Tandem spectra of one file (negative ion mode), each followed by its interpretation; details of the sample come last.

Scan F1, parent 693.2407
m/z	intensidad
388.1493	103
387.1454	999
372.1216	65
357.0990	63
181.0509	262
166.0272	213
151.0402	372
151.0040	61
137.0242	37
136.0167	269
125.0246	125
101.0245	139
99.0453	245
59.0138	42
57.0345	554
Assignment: C33H41O16-; most likely C33H42O16 as [M-H]-. No structure assigned. Class: Lignan glycosides. Estimated probability 0.99. CE 27.5.

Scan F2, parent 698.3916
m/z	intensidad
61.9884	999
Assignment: Not annotated. CE 27.5.

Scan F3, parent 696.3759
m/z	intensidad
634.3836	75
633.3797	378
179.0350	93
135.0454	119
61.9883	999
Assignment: Unassigned. CE 27.5.

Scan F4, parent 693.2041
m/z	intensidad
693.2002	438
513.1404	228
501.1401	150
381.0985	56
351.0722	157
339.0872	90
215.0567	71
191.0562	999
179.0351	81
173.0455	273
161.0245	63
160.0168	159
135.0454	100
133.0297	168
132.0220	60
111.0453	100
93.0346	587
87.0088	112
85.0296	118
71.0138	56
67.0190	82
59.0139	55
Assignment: C32H37O17-; most likely C32H38O17 as [M-H]-. No structure assigned. Estimated probability 0.98. CE 27.5.

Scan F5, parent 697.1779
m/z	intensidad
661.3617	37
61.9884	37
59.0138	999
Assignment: Unassigned. CE 27.5.

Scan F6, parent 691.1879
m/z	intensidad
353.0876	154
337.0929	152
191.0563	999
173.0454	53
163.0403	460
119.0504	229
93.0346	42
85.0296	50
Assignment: C32H35O17-; most likely C32H36O17 as [M-H]-. No structure assigned. Class: Organooxygen compounds. Estimated probability 0.83. CE 27.5.

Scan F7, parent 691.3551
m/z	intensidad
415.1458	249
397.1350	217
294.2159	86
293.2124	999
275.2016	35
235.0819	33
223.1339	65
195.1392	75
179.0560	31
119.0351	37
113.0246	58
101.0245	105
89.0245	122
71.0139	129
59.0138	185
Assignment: Tentative composition C33H55O15-. Estimated probability 0.80. CE 27.5.

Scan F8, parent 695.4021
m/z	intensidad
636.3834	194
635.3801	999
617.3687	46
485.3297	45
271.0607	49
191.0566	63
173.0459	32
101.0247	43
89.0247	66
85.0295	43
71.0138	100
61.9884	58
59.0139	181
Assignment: The ion is C37H59O12-. Estimated probability 0.98. CE 27.5.

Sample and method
Species named by the depositors: Ilex latifolia
Mass spectrometer: Q Exactive
Study: Reference metabolome of Ilex latifolia, several tissues, redundant spectra removed
